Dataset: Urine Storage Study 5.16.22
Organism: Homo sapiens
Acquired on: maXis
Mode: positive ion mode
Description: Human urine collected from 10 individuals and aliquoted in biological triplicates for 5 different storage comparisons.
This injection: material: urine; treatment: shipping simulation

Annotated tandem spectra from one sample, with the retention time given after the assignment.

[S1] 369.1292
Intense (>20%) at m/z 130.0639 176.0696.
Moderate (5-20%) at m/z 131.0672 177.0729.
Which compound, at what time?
Ion C16H21N2O8+, likely [M+NH4]+ of C16H17NO8; structure open. (p = 0.99). Eluted at 2.7 min.
Annotated peaks: 130.0639 C9H8N+ | 176.0696 C10H10NO2+ (loss of C6H11NO6)
Chance of each structure for C16H17NO8 [M+NH4]+: O=C(O)Cc1cn(C2OC(C(=O)O)C(O)C(O)C2O)c2ccccc12 (in silico) 0.13 | Indolylacetylglucuronide, O=C(Cc1c[nH]c2ccccc12)OC1OC(C(=O)O)C(O)C(O)C1O 0.05 | none of these 0.82

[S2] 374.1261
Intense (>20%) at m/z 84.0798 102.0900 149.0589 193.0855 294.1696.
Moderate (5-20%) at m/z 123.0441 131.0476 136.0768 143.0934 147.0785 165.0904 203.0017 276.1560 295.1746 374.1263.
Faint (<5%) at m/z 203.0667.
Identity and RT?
Ion C16H24NO7S+, likely [M+H]+ of C16H23NO7S; structure open. (p = 0.92). Eluted at 3.0 min.
Annotated peaks: 84.0798 C5H10N+ | 102.0900 C5H12NO+ | 123.0441 C7H7O2+ | 131.0476 C9H7O+ | 147.0785 C10H11O+ | 149.0589 C9H9O2+ | 165.0904 C10H13O2+ | 193.0855 C11H13O3+ (loss of C5H11NO4S) | 276.1560 C16H22NO3+ (loss of H2O4S) | 294.1696 C16H24NO4+ (loss of SO3) | 374.1263 C16H24NO7S+ precursor
Chance of each structure for C16H23NO7S [M+H]+: O=C(CCCCc1ccc(O)c(OS(=O)(=O)O)c1)N1CCC(O)CC1 0.46 | O=C(CCCCc1ccc(O)c(OS(=O)(=O)O)c1)N1CCCC(O)C1 (in silico) 0.03 | none of these 0.51

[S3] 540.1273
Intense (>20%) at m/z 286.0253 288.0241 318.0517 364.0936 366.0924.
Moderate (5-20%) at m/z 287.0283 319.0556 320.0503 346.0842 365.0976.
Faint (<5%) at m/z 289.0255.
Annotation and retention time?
Ion C24H27ClNO11+, likely [M+H]+ of C24H26ClNO11; structure open. (p = 0.96). Eluted at 4.3 min.
Annotated peaks: 288.0241 C11H11ClNO6+ | 318.0517 C16H13ClNO4+ | 320.0503 C12H15ClNO7+ | 364.0936 C18H19ClNO5+ (loss of C6H8O6) | 366.0924 C14H21ClNO8+ (loss of C10H6O3)
Chance of each structure for C24H26ClNO11 [M+H]+: CCOC(=O)c1c(COC2OC(C(=O)O)C(O)C(O)C2O)nc(C)c(C(=O)OC)c1-c1ccccc1Cl (in silico) 0.17 | none of these 0.83

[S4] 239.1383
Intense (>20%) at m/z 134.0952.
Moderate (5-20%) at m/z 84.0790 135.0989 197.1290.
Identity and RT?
Ion C12H19N2O3+, likely [M+H]+ of C12H18N2O3; structure open. (p = 0.97). Eluted at 3.3 min.
Annotated peaks: 134.0952 C9H12N+ (loss of C3H7NO3)
Chance of each structure for C12H18N2O3 [M+H]+: CC(=O)NC(CCCCn1cccc1)C(=O)O (in silico) 0.21 | none of these 0.79

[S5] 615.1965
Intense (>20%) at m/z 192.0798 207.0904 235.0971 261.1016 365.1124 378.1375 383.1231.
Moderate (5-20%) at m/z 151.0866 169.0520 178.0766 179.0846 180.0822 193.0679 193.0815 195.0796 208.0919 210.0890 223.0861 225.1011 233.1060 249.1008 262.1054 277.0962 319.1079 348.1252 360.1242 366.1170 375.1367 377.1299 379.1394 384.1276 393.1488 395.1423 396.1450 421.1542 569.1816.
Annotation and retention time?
Ion C28H32ClN6O8+, likely [M+H]+ of C28H31ClN6O8; structure open. (p = 0.99). Eluted at 3.9 min.
Annotated peaks: 169.0520 C8H10ClN2+ | 178.0766 C14H10+• | 179.0846 C14H11+ | 192.0798 C14H10N+ | 195.0796 C14H11O+ | 207.0904 C14H11N2+ | 396.1450 C22H23ClN3O2+

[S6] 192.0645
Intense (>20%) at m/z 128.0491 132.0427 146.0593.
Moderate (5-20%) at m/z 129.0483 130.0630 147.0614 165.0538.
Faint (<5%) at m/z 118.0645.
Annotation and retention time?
(2-oxo-2,3-dihydro-1H-indol-3-yl)acetic acid, C10H9NO3, [M+H]+, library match (level 2). SMILES O=C(O)CC1C(O)=Nc2ccccc21 Ambiguous: 2-oxo-1,2,3,4-tetrahydroquinoline-4-carboxylic acid (O=C1CC(C(=O)O)c2ccccc2N1) fits too. Eluted at 2.5 min.
Annotated peaks: 118.0645 C8H8N+ (loss of C2H2O3) | 128.0491 C9H6N+ (loss of CH2O2 + H2O) | 132.0427 C8H6NO+ (loss of C2H4O2) | 146.0593 C9H8NO+ (loss of CH2O2)

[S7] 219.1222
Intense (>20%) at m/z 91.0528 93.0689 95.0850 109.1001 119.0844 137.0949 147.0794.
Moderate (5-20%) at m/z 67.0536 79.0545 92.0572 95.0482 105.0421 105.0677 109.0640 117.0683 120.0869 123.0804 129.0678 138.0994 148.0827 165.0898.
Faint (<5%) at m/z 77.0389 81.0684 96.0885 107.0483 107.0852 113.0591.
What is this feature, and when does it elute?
Ion C10H19O5+, likely [M+H]+ of C10H18O5; structure open. (p = 0.99). Eluted at 3.0 min.
Annotated peaks: 67.0536 C5H7+ (loss of C5H12O5) | 77.0389 C6H5+ (loss of C4H14O5) | 79.0545 C6H7+ (loss of C4H12O5) | 81.0684 C6H9+ (loss of C4H10O5) | 91.0528 C7H7+ (loss of C3H12O5) | 93.0689 C7H9+ (loss of C3H10O5) | 95.0482 C6H7O+ (loss of C4H12O4) | 95.0850 C7H11+ (loss of C3H8O5) | 107.0483 C7H7O+ (loss of C3H12O4) | 107.0852 C8H11+ (loss of C2H8O5) | 109.0640 C7H9O+ (loss of C3H10O4) | 109.1001 C8H13+ (loss of C2H6O5) | 113.0591 C6H9O2+ (loss of C4H10O3) | 117.0683 C9H9+ (loss of CH10O5) | 119.0844 C9H11+ (loss of CH8O5) | 123.0804 C8H11O+ (loss of C2H8O4) | 137.0949 C9H13O+ (loss of CH6O4) | 147.0794 C10H11O+ (loss of H8O4) | 165.0898 C10H13O2+ (loss of 3 H2O)
Chance of each structure for C10H18O5 [M+H]+: 5-Hydroxysebacate, O=C(O)CCCCC(O)CCCC(=O)O 0.07 | Hydroxysebacic acid, O=C(O)CCCCCCC(O)CC(=O)O 0.04 | none of these 0.89

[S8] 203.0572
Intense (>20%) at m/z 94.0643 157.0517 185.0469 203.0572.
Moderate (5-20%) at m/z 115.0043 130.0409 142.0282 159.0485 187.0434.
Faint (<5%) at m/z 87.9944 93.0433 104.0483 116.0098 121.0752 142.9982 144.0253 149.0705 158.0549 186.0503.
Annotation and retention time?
Ion C8H12ClN2O2+, likely [M+H]+ of C8H11ClN2O2; structure open. (p = 0.96). Eluted at 2.9 min.
Annotated peaks: 87.9944 C3H3ClN+ (loss of C5H9NO2) | 93.0433 C5H5N2+ (loss of C3H7ClO2) | 94.0643 C6H8N+ (loss of C2H4ClNO2) | 104.0483 C7H6N+ (loss of CH6ClNO2) | 115.0043 C4H4ClN2+ (loss of C4H8O2) | 121.0752 C7H9N2+ (loss of CH3ClO2) | 130.0409 C6H9ClN+ (loss of C2H3NO2) | 142.0282 C6H7ClN2+• | 149.0705 C8H9N2O+ (loss of H3ClO) | 157.0517 C7H10ClN2+ (loss of CH2O2) | 185.0469 C8H10ClN2O+ (loss of H2O) | 203.0572 C8H12ClN2O2+ precursor
Chance of each structure for C8H11ClN2O2 [M+H]+: 2-butyl-5-chloro-1H-imidazole-4-carboxylic acid, CCCCc1nc(C(=O)O)c(Cl)[nH]1 0.41 | none of these 0.59

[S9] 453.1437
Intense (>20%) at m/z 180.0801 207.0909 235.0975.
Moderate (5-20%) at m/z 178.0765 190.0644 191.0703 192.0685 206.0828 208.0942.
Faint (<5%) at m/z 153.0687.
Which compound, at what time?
Ion formula C22H22ClN6O3+; adduct and structure open. (p = 0.93). Eluted at 4.1 min.
Annotated peaks: 153.0687 C12H9+ | 180.0801 C13H10N+ | 190.0644 C14H8N+

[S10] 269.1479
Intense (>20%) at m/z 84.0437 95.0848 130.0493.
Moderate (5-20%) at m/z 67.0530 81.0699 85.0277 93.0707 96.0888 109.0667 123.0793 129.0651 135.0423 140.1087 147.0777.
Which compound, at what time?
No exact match. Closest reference: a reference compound, CCCC=CC(=O)NC(CCC(N)=O)C(=O)O ([M+H]+ 243.1339), shifted by +26.0157 (+C2H2). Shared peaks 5, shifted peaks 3. Likely C13H20N2O4, observed as [M+H]+. Most simply C2H2 more (two carbons and a double bond), position undetermined. The formula is firmer than the structure. Eluted at 3.1 min.
Annotated peaks: 84.0437 C4H6NO+ (loss of C9H15NO3) | 85.0277 C4H5O2+ (loss of C9H16N2O2) | 95.0848 C7H11+ (loss of C6H10N2O4) | 123.0793 C8H11O+ (loss of C5H10N2O3) | 129.0651 C5H9N2O2+ (loss of C8H12O2) | 130.0493 C5H8NO3+ (loss of C8H13NO)

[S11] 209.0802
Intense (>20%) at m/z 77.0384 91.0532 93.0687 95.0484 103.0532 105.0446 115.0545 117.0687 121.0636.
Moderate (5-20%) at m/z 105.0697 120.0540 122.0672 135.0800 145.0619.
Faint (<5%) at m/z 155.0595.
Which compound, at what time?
Ion C11H13O4+, likely [M+H]+ of C11H12O4; structure open. (p = 0.97). Eluted at 3.3 min.
Annotated peaks: 77.0384 C6H5+ (loss of C5H8O4) | 91.0532 C7H7+ (loss of C4H6O4) | 93.0687 C7H9+ (loss of C4H4O4) | 95.0484 C6H7O+ (loss of C5H6O3) | 103.0532 C8H7+ (loss of C3H6O4) | 105.0697 C8H9+ (loss of C3H4O4) | 115.0545 C9H7+ (loss of C2H6O4) | 117.0687 C9H9+ (loss of C2H4O4) | 121.0636 C8H9O+ (loss of C3H4O3) | 135.0800 C9H11O+ (loss of C2H2O3)

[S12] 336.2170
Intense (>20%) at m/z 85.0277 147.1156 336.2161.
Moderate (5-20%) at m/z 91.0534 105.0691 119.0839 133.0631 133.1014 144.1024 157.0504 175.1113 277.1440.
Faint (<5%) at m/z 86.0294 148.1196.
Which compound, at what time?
Ion formula C19H30NO4+; adduct and structure open. Class: Fatty Acyls. (p = 1.00). Eluted at 4.2 min.
Annotated peaks: 85.0277 C4H5O2+ | 91.0534 C7H7+ | 105.0691 C8H9+ | 119.0839 C9H11+ | 133.0631 C9H9O+ | 147.1156 C11H15+ (loss of C8H15NO4) | 175.1113 C12H15O+ (loss of C7H15NO3) | 336.2161 C19H30NO4+ precursor

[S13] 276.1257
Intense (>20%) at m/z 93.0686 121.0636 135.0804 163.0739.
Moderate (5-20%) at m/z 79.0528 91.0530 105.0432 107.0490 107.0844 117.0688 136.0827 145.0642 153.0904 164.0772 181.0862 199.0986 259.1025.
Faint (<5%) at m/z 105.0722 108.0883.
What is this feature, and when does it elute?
Ion C12H22NO4S+, likely [M+NH4]+ of C12H18O4S; structure open. (p = 0.91). Eluted at 2.7 min.
Annotated peaks: 79.0528 C6H7+ (loss of C6H15NO4S) | 91.0530 C7H7+ (loss of C5H15NO4S) | 93.0686 C7H9+ (loss of C5H13NO4S) | 105.0722 C5H13S+ (loss of C7H9NO4) | 107.0490 C7H7O+ (loss of C5H15NO3S) | 107.0844 C8H11+ (loss of C4H11NO4S) | 117.0688 C9H9+ (loss of C3H13NO4S) | 121.0636 C8H9O+ (loss of C4H13NO3S) | 135.0804 C9H11O+ (loss of C3H11NO3S) | 145.0642 C10H9O+ (loss of C2H13NO3S) | 153.0904 C9H13O2+ (loss of C3H9NO2S) | 163.0739 C10H11O2+ (loss of C2H11NO2S)

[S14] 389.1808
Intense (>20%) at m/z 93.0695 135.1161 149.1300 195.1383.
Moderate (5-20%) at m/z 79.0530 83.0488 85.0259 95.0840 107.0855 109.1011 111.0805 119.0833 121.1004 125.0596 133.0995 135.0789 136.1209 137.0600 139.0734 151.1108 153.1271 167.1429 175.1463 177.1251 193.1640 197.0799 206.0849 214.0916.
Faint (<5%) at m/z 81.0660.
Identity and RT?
Ion C18H29O9+, likely [M+H]+ of C18H28O9; structure open. (p = 0.91). Eluted at 3.6 min.
Annotated peaks: 79.0530 C6H7+ | 83.0488 C5H7O+ | 93.0695 C7H9+ | 95.0840 C7H11+ | 107.0855 C8H11+ | 109.1011 C8H13+ | 111.0805 C7H11O+ | 121.1004 C9H13+ | 125.0596 C7H9O2+ | 133.0995 C10H13+ | 135.0789 C9H11O+ | 135.1161 C10H15+ | 139.0734 C8H11O2+ | 151.1108 C10H15O+ | 153.1271 C10H17O+ | 167.1429 C11H19O+ | 175.1463 C13H19+ | 177.1251 C12H17O+ | 197.0799 C10H13O4+ (loss of C8H16O5)

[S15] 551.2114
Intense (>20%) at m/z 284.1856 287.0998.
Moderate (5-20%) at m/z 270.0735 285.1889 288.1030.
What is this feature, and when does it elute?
Ion formula C26H32N4NaO8+; adduct and structure open. (p = 0.99). Eluted at 1.6 min.

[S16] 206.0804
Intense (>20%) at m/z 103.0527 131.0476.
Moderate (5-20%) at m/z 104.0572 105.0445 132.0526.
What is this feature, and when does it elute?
Ion formula C11H12NO3+; adduct and structure open. (p = 0.92). Eluted at 3.3 min.
Annotated peaks: 103.0527 C8H7+ (loss of C3H5NO3) | 131.0476 C9H7O+ (loss of C2H5NO2)

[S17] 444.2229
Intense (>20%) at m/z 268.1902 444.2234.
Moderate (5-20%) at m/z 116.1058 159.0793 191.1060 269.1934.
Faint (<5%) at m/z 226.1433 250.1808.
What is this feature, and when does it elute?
Ion C21H34NO9+, likely [M+H]+ of C21H33NO9; structure open. (p = 0.99). Eluted at 3.0 min.
Annotated peaks: 116.1058 C6H14NO+ | 159.0793 C11H11O+ | 191.1060 C12H15O2+ | 226.1433 C12H20NO3+ | 268.1902 C15H26NO3+ (loss of C6H8O6) | 444.2234 C21H34NO9+ precursor
Chance of each structure for C21H33NO9 [M+H]+: COCCc1ccc(OCC(CNC(C)C)OC2OC(C(=O)O)C(O)C(O)C2O)cc1 (in silico) 0.22 | none of these 0.78
